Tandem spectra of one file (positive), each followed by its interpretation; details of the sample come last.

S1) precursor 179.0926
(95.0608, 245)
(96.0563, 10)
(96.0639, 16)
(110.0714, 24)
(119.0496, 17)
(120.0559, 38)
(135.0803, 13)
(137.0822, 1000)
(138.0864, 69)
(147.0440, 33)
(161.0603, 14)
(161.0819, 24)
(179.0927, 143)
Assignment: Composition C8H11N4O+; not identified further. Confidence 1.00. Retention time: 0.0 min.

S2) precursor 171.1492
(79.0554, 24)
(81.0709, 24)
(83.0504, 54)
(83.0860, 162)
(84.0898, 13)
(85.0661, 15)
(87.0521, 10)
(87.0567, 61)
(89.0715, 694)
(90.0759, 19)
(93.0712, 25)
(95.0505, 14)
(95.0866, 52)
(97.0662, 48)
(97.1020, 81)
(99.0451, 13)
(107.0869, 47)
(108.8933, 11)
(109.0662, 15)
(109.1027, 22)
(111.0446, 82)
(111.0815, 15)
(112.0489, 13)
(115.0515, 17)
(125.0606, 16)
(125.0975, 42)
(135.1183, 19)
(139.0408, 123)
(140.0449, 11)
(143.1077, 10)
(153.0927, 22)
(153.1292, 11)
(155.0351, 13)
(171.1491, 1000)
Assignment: Fragments: 89.0715 C3H9N2O+, 83.0860 C6H11+. C9H19N2O+; most likely C9H18N2O as [M+H]+. No structure assigned. Confidence 0.90. Retention time: 0.1 min.
Candidates for C9H18N2O [M+H]+, with the chance of each: 3-Cyclohexyl-1,1-dimethylurea, CN(C)C(=O)NC1CCCCC1 25% | 1-Cyclohexyl-3-ethylurea, CCNC(=O)NC1CCCCC1 5% | none of these 70%

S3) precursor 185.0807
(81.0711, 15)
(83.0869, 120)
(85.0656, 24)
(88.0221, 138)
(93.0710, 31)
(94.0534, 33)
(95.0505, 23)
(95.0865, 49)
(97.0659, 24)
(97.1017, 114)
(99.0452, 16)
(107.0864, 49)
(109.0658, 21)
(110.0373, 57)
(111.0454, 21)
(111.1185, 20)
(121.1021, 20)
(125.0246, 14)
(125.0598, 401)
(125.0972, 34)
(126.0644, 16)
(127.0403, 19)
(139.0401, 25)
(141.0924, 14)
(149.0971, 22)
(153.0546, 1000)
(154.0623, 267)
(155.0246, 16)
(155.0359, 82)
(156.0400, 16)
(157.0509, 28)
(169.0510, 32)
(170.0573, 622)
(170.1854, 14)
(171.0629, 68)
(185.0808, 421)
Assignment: C9H13O4+; most likely C9H12O4 as [M+H]+. No structure assigned. Class: Phenols. Confidence 0.99. Retention time: 0.1 min.

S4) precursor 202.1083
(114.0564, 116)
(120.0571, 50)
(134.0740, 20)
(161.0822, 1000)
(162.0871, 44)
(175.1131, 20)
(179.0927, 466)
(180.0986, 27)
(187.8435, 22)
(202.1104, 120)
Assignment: Composition C10H12N5+; not identified further. Confidence 0.99. Retention time: 0.1 min.

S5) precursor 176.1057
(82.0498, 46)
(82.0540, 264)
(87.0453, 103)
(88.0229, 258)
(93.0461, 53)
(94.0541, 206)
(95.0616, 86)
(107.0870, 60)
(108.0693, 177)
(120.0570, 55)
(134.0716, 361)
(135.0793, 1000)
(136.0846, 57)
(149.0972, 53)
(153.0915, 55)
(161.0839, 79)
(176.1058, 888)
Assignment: Unassigned. Retention time: 0.1 min.

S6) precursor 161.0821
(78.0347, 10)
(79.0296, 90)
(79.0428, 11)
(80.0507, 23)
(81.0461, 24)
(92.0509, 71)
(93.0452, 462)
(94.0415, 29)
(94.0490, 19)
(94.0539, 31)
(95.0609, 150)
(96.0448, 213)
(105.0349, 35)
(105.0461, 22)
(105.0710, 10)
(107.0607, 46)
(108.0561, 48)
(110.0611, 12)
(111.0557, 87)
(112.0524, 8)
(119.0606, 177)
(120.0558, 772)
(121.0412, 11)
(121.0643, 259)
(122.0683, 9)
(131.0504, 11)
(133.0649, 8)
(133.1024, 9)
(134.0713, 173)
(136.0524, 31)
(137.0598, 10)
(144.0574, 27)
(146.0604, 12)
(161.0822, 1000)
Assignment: Composition C8H9N4+; not identified further. Confidence 0.97. Retention time: 0.2 min.

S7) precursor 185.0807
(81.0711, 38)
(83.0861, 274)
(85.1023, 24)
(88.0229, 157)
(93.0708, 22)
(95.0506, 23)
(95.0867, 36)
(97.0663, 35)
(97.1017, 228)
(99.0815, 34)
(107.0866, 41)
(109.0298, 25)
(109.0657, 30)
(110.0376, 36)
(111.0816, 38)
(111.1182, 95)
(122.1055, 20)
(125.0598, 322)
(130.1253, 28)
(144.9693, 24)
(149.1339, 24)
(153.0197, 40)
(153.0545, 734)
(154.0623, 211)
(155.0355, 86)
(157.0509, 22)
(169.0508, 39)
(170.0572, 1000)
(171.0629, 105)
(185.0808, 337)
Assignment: C9H13O4+; most likely C9H12O4 as [M+H]+. No structure assigned. Class: Phenols. Confidence 0.98. Retention time: 0.5 min.

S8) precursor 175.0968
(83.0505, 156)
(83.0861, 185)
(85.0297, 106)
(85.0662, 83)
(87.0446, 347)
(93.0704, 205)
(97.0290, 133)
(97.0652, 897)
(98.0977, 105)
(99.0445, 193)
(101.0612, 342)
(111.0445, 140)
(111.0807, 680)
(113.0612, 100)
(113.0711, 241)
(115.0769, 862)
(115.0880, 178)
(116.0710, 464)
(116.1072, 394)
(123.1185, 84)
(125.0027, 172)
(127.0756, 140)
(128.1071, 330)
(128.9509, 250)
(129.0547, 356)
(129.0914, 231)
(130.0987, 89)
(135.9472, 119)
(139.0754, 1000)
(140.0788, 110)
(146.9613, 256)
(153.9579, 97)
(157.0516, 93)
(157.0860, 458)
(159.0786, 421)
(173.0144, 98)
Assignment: C8H15O4+; most likely C8H14O4 as [M+H]+. No structure assigned. Confidence 0.95. Retention time: 0.5 min.

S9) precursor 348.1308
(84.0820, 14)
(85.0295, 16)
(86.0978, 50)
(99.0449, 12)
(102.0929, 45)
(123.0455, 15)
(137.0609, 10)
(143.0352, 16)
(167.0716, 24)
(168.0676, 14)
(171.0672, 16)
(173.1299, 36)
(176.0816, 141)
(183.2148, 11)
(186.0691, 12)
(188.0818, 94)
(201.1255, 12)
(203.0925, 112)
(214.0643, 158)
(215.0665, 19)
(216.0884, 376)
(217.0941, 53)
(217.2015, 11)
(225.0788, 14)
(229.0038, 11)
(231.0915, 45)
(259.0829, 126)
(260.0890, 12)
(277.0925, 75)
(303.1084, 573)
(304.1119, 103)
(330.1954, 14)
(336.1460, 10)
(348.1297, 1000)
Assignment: Kinetin Riboside, OCC1OC(n2cnc3c(NCc4ccco4)ncnc32)C(O)C1O or a close isomer (C15H17N5O5, [M+H]+). Confidence 0.92. Retention time: 0.6 min.
Candidates for C15H17N5O5 [M+H]+, with the chance of each: Kinetin Riboside, OCC1OC(n2cnc3c(NCc4ccco4)ncnc32)C(O)C1O 49% | CC#Cc1nc(N)c2c(C(N)=O)cn(C3OC(CO)C(O)C3O)c2n1 6% | none of these 45%

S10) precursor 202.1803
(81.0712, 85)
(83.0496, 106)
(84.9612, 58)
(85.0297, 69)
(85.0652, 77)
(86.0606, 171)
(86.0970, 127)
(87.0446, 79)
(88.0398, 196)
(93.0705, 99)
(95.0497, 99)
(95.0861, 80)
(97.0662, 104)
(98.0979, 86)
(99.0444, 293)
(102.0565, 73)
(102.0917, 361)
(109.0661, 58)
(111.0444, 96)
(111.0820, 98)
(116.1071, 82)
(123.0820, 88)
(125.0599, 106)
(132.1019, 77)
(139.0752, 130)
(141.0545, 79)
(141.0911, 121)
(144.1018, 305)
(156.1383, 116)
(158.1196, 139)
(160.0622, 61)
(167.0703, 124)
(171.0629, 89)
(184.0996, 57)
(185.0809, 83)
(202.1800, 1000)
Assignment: Composition C11H24NO2+; not identified further. Confidence 0.97. Retention time: 0.6 min.

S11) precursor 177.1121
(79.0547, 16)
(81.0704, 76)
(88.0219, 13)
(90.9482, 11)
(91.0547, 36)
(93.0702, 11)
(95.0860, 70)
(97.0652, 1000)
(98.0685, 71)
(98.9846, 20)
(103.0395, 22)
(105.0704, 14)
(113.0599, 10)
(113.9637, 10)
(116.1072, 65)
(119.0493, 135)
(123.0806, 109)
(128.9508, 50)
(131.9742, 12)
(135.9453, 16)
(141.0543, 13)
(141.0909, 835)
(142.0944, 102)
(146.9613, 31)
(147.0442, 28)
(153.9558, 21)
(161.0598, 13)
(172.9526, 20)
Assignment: C8H17O4+; most likely C8H16O4 as [M+H]+. No structure assigned. Confidence 0.97. Retention time: 0.7 min.
Candidates for C8H16O4 [M+H]+, with the chance of each: CC(O)C1(O)CCC(O)OC1C (in silico) 18% | 2,3-Dihydropyrenophorolic acid, CC(O)CCC(O)CCC(=O)O 4% | none of these 78%

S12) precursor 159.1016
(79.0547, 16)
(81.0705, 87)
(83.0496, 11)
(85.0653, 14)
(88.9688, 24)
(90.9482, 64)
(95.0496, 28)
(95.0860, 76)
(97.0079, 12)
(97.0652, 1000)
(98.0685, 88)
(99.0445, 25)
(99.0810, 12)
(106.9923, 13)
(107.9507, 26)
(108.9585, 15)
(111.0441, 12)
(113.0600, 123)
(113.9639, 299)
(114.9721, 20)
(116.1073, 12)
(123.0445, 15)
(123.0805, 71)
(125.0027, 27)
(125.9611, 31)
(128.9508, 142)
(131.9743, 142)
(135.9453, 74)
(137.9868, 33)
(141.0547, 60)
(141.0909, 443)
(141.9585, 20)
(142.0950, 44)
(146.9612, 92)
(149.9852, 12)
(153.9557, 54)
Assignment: C8H15O3+; most likely C8H14O3 as [M+H]+. No structure assigned. Confidence 0.98. Retention time: 0.7 min.

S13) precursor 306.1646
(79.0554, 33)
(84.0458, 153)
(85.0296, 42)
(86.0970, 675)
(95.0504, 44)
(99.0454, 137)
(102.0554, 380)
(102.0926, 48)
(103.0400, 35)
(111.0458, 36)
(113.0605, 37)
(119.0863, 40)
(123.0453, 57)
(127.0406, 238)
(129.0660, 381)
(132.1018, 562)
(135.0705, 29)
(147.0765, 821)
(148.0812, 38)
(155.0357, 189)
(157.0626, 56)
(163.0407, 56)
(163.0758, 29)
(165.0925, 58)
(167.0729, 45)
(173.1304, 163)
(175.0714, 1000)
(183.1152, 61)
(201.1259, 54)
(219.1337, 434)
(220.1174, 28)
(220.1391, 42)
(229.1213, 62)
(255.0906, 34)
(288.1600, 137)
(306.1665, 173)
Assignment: Fragment formulas: 175.0714 C6H11N2O4+, 147.0765 C5H11N2O3+. C12H24N3O6+; most likely C12H23N3O6 as [M+H]+. No structure assigned. Class: Polypeptides. Confidence 0.96. Retention time: 0.7 min.
Candidates for C12H23N3O6 [M+H]+, with the chance of each: Ser-Ser-Leu, CC(C)CC(NC(=O)C(CO)NC(=O)C(N)CO)C(=O)O 49% | Ser-Ser-Ile, CCC(C)C(NC(=O)C(CO)NC(=O)C(N)CO)C(=O)O 10% | none of these 41%

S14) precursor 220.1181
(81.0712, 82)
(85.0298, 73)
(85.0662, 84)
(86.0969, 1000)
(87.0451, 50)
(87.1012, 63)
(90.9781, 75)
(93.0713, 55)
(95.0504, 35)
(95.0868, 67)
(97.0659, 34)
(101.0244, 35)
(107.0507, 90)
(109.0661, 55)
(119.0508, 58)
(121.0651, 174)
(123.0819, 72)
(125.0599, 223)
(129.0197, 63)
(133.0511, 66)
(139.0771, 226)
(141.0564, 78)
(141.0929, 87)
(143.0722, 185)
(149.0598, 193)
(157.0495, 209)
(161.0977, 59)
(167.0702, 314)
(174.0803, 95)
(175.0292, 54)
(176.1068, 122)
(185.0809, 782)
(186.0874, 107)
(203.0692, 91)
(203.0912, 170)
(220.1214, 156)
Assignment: Assigned ions: 185.0809 C9H13O4+, 167.0702 C9H11O3+, 125.0599 C7H9O2+. Composition C9H18NO5+; not identified further. Confidence 1.00. Retention time: 0.8 min.

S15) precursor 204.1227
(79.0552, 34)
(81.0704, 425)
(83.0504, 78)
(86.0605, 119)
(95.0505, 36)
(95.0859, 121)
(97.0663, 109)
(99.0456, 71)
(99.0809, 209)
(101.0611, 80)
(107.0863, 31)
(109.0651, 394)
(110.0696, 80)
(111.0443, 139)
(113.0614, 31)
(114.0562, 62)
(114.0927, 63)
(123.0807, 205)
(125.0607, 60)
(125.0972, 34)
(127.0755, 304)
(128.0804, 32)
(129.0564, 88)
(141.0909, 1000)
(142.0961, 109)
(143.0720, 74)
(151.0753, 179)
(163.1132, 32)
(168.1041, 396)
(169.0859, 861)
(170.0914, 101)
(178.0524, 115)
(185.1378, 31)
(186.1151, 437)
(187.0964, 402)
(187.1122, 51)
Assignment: Composition C9H18NO4+; not identified further. Confidence 0.99. Retention time: 0.9 min.

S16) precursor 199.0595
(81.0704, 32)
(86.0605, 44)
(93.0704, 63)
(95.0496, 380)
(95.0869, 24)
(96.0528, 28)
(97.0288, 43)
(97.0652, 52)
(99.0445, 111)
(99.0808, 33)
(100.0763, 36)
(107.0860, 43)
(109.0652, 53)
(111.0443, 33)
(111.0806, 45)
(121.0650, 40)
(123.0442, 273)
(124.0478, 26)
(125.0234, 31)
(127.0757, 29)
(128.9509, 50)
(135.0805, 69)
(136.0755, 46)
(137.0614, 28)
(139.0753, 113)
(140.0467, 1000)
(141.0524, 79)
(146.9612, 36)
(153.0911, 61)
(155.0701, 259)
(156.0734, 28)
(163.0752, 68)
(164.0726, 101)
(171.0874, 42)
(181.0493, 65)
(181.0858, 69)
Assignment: C9H10O5, [M+H]+: Syringic acid or an isomer (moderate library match). COc1cc(C(=O)O)cc(OC)c1O. Retention time: 0.9 min.

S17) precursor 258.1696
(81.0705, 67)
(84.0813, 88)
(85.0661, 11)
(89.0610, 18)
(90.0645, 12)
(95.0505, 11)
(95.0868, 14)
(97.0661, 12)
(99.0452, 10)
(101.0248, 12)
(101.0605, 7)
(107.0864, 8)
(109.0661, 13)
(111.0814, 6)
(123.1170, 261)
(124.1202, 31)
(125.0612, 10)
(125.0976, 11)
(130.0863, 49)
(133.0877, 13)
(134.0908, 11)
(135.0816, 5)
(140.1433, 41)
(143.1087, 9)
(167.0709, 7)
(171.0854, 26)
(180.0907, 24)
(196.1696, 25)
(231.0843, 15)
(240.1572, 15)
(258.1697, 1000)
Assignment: C13H24NO4+; most likely C13H23NO4 as [M+H]+. No structure assigned. Confidence 0.93. Retention time: 1.0 min.
Candidates for C13H23NO4 [M+H]+, with the chance of each: 4-oxo-4-(2,2,6,6-tetramethylpiperidin-4-yl)oxybutanoic acid, CC1(C)CC(OC(=O)CCC(=O)O)CC(C)(C)N1 18% | none of these 82%

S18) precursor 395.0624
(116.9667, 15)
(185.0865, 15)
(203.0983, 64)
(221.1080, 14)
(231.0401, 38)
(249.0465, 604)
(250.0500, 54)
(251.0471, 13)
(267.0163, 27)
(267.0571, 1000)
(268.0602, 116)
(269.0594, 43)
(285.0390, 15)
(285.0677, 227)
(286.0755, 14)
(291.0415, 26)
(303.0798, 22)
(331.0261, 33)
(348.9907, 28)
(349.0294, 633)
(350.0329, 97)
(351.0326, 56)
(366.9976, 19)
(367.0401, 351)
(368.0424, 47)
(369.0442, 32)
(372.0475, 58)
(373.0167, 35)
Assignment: Unassigned. Retention time: 1.0 min.

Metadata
Listed for the study as a whole: Homo sapiens, environmental samples
MS platform: Orbitrap (Q-Exactive)
Preparation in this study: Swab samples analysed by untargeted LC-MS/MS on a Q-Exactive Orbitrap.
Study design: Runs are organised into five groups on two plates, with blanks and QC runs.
Sample metadata: material: swab
Repository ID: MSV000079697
